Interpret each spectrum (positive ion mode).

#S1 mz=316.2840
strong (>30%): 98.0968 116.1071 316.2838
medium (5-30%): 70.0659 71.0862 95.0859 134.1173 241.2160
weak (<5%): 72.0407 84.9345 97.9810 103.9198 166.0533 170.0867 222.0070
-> Ion C18H38NO3+, likely [M+H]+ of C18H37NO3; structure open. Retention time: 28.0 min.
Annotated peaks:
  316.2838 precursor
  241.2160 C15H29O2+ (C3H9NO lost)
  134.1173 C6H16NO2+
  116.1071 C6H14NO+
  98.0968 C6H12N+
  95.0859 C7H11+
  71.0862 C5H11+
  70.0659 C4H8N+
Candidates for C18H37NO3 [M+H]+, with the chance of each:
  N,N-bis(2-hydroxypropyl)dodecanamide, CCCCCCCCCCCC(=O)N(CC(C)O)CC(C)O: 24%
  not listed: 76%

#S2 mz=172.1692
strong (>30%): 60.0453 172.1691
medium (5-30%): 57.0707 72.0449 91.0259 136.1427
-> Ion C10H22NO+, likely [M+H]+ of C10H21NO; structure open. Retention time: 28.3 min.
Annotated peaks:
  172.1691 precursor
  72.0449 C3H6NO+
  60.0453 C2H6NO+
  57.0707 C4H9+
Candidates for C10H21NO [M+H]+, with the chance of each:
  WS-23, CNC(=O)C(C)(C(C)C)C(C)C: 31%
  2-heptan-3-yl-1,3-oxazolidine, CCCCC(CC)C1NCCO1: 3%
  N-butan-2-yl-N-tert-butylacetamide, CCC(C)N(C(C)=O)C(C)(C)C: 3%
  not listed: 63%

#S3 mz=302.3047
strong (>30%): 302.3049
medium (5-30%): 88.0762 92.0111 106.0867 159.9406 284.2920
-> Composition C18H40NO2+; not identified further. Retention time: 28.8 min.
Annotated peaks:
  302.3049 precursor
  106.0867 C4H12NO2+
  88.0762 C4H10NO+
Candidates, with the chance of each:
  stearic acid, CCCCCCCCCCCCCCCCCC(=O)O as [M+NH4]+: 30%
  2,2'-(Tetradecylimino)diethanol, CCCCCCCCCCCCCCN(CCO)CCO as [M+H]+: 24%
  not listed: 46%

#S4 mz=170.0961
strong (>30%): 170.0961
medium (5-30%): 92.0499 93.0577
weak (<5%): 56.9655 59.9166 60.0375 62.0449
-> Composition C12H12N+; not identified further. Retention time: 28.9 min.
Annotated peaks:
  170.0961 precursor
  93.0577 C6H7N+•
  92.0499 C6H6N+ (C6H6 lost)

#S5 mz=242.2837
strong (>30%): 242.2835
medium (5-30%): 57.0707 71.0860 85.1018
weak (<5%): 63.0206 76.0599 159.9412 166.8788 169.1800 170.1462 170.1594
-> Composition C16H36N+; not identified further. Retention time: 29.0 min.
Annotated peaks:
  242.2835 precursor
  85.1018 C6H13+
  71.0860 C5H11+
  57.0707 C4H9+

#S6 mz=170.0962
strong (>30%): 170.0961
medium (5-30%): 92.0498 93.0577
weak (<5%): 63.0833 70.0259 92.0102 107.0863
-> Composition C12H12N+; not identified further. Retention time: 29.5 min.
Annotated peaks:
  170.0961 precursor
  93.0577 C6H7N+•
  92.0498 C6H6N+ (C6H6 lost)

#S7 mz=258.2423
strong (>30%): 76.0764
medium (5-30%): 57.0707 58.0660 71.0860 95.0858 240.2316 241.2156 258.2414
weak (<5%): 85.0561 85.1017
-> Ion C15H32NO2+, likely [M+H]+ of C15H31NO2; structure open. Retention time: 29.6 min.
Annotated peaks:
  258.2414 precursor
  95.0858 C7H11+
  76.0764 C3H10NO+
  71.0860 C5H11+
  58.0660 C3H8N+
  57.0707 C4H9+
Candidates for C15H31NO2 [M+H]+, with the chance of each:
  Lauric isopropanolamide, CCCCCCCCCCCC(=O)NCC(C)O: 30%
  N-(3-hydroxypropyl)dodecanamide, CCCCCCCCCCCC(=O)NCCCO: 3%
  not listed: 67%

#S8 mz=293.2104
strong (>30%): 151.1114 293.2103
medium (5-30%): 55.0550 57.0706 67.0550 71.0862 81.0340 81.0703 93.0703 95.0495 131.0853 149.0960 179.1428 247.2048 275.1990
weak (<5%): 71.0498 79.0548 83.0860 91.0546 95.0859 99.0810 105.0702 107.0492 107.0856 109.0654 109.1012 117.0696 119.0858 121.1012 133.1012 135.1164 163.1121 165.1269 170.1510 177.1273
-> Composition C18H29O3+; not identified further. Retention time: 30.3 min.
Annotated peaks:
  293.2103 precursor
  179.1428 C12H19O+
  177.1273 C12H17O+
  165.1269 C11H17O+
  151.1114 C10H15O+
  149.0960 C10H13O+
  135.1164 C10H15+
  133.1012 C10H13+
  131.0853 C10H11+
  121.1012 C9H13+
  119.0858 C9H11+
  109.1012 C8H13+
  107.0856 C8H11+
  105.0702 C8H9+
  99.0810 C6H11O+
  95.0859 C7H11+
  95.0495 C6H7O+
  93.0703 C7H9+
  81.0703 C6H9+
  81.0340 C5H5O+
  79.0548 C6H7+
  71.0862 C5H11+
  71.0498 C4H7O+
  67.0550 C5H7+
  57.0706 C4H9+
  55.0550 C4H7+

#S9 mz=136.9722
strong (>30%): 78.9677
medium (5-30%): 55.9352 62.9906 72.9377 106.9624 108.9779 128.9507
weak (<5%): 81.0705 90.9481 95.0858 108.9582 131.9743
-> Composition C3H5O2S2+; not identified further. Possibly formed in the source. Retention time: 30.4 min.
Annotated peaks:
  108.9779 C2H5OS2+ (CO lost)
  106.9624 C2H3OS2+ (CH2O lost)
  78.9677 CH3S2+ (C2H2O2 lost)
  62.9906 CH3OS+ (C2H2OS lost)

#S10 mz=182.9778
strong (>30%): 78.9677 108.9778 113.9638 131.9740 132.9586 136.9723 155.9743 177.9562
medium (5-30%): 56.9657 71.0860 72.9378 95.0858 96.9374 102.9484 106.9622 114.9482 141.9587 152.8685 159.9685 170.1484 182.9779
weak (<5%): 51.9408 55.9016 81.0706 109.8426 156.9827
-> Ion C4H7O4S2+, likely [M+H]+ of C4H6O4S2; structure open. Retention time: 30.6 min.
Annotated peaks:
  182.9779 precursor
  136.9723 C3H5O2S2+ (CH2O2 lost)
  132.9586 C3HO4S+ (CH6S lost)
  108.9778 C2H5OS2+ (C2H2O3 lost)
  106.9622 C2H3OS2+ (C2H4O3 lost)
  78.9677 CH3S2+
Candidates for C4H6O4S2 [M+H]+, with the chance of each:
  2-(carboxymethyldisulfanyl)acetic acid, O=C(O)CSSCC(=O)O: 56%
  not listed: 44%

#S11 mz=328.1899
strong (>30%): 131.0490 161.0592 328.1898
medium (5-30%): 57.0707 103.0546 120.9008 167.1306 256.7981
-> Composition C20H26NO3+; not identified further. Retention time: 30.6 min.
Annotated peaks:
  328.1898 precursor
  161.0592 C10H9O2+
  131.0490 C9H7O+
  103.0546 C8H7+
  57.0707 C4H9+

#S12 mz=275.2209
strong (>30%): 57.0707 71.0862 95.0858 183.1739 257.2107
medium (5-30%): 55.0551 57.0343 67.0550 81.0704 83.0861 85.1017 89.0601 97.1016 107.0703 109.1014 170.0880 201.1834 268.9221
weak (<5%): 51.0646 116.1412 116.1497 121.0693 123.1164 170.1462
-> Lipid MG 12:0 (C15H30O4, [M+H]+); chains and positions are not fixed. Retention time: 31.1 min.
Annotated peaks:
  257.2107 C15H29O3+ (H2O lost)
  183.1739 C12H23O+ (C3H8O3 lost)
  123.1164 C9H15+
  109.1014 C8H13+
  107.0703 C4H11O3+
  97.1016 C7H13+
  95.0858 C7H11+
  85.1017 C6H13+
  83.0861 C6H11+
  81.0704 C6H9+
  71.0862 C5H11+
  67.0550 C5H7+
  57.0707 C4H9+
  57.0343 C3H5O+
  55.0551 C4H7+

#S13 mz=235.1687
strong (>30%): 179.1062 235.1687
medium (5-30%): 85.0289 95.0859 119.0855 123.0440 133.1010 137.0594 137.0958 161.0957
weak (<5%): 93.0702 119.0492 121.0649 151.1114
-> Composition C15H23O2+; not identified further. Retention time: 31.6 min.
Annotated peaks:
  235.1687 precursor
  179.1062 C11H15O2+ (C4H8 lost)
  161.0957 C11H13O+ (C4H10O lost)
  151.1114 C10H15O+ (C5H8O lost)
  137.0958 C9H13O+ (C6H10O lost)
  137.0594 C8H9O2+ (C7H14 lost)
  133.1010 C10H13+
  123.0440 C7H7O2+
  119.0855 C9H11+
  119.0492 C8H7O+
  95.0859 C7H11+
  85.0289 C4H5O2+

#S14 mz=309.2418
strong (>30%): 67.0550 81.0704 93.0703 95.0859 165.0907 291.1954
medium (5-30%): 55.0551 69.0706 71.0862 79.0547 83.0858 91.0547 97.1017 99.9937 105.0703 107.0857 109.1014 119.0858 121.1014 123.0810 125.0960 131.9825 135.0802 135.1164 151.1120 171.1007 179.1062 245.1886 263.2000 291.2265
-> Composition C19H33O3+; not identified further. Retention time: 31.7 min.
Annotated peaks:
  179.1062 C11H15O2+
  165.0907 C10H13O2+
  151.1120 C10H15O+
  135.1164 C10H15+
  135.0802 C9H11O+
  125.0960 C8H13O+
  123.0810 C8H11O+
  121.1014 C9H13+
  119.0858 C9H11+
  109.1014 C8H13+
  107.0857 C8H11+
  105.0703 C8H9+
  97.1017 C7H13+
  95.0859 C7H11+
  93.0703 C7H9+
  91.0547 C7H7+
  83.0858 C6H11+
  81.0704 C6H9+
  79.0547 C6H7+
  71.0862 C5H11+
  69.0706 C5H9+
  67.0550 C5H7+
  55.0551 C4H7+

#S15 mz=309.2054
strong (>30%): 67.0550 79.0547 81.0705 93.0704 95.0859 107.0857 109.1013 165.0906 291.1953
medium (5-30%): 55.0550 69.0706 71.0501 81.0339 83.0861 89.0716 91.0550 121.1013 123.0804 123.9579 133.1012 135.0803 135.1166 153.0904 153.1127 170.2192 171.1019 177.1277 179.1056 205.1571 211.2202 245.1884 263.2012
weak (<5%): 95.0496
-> Composition C18H29O4+; not identified further. Retention time: 31.8 min.
Annotated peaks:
  291.1953 C18H27O3+ (H2O lost)
  263.2012 C17H27O2+ (CH2O2 lost)
  177.1277 C12H17O+
  171.1019 C9H15O3+
  165.0906 C10H13O2+
  153.0904 C9H13O2+
  135.1166 C10H15+
  135.0803 C9H11O+
  133.1012 C10H13+
  123.0804 C8H11O+
  121.1013 C9H13+
  109.1013 C8H13+
  107.0857 C8H11+
  95.0859 C7H11+
  95.0496 C6H7O+
  93.0704 C7H9+
  91.0550 C7H7+
  83.0861 C6H11+
  81.0705 C6H9+
  81.0339 C5H5O+
  79.0547 C6H7+
  71.0501 C4H7O+
  69.0706 C5H9+
  67.0550 C5H7+
  55.0550 C4H7+

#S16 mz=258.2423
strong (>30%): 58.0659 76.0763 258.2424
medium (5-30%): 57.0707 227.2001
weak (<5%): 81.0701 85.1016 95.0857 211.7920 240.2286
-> Ion C15H32NO2+, likely [M+H]+ of C15H31NO2; structure open. Class: Fatty Acyls. Retention time: 31.8 min.
Annotated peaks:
  258.2424 precursor
  227.2001 C14H27O2+ (CH5N lost)
  95.0857 C7H11+
  85.1016 C6H13+
  76.0763 C3H10NO+
  58.0659 C3H8N+
  57.0707 C4H9+
Candidates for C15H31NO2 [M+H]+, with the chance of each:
  Lauric isopropanolamide, CCCCCCCCCCCC(=O)NCC(C)O: 30%
  N-(3-hydroxypropyl)dodecanamide, CCCCCCCCCCCC(=O)NCCCO: 3%
  not listed: 67%

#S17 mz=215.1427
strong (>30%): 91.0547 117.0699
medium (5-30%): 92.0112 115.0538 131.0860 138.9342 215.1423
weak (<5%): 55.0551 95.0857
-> Composition C15H19O+; not identified further. Retention time: 32.4 min.
Annotated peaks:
  215.1423 precursor
  131.0860 C10H11+ (C5H8O lost)
  117.0699 C9H9+ (C6H10O lost)
  115.0538 C9H7+
  95.0857 C7H11+
  91.0547 C7H7+

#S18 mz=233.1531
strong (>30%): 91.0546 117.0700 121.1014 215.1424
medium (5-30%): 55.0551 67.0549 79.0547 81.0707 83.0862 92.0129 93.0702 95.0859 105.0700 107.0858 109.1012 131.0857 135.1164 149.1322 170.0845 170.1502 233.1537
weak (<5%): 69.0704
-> Composition C15H21O2+; not identified further. Retention time: 32.4 min.
Annotated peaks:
  233.1537 precursor
  149.1322 C11H17+ (C4H4O2 lost)
  135.1164 C10H15+ (C5H6O2 lost)
  131.0857 C10H11+
  121.1014 C9H13+
  117.0700 C9H9+
  109.1012 C8H13+
  107.0858 C8H11+
  105.0700 C8H9+
  95.0859 C7H11+
  93.0702 C7H9+
  91.0546 C7H7+
  83.0862 C6H11+
  81.0707 C6H9+
  79.0547 C6H7+
  69.0704 C5H9+
  67.0549 C5H7+
  55.0551 C4H7+

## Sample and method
MS platform: Q Exactive
Sample: material: sewage sludge; method: iterative inclusion list acquisition
Data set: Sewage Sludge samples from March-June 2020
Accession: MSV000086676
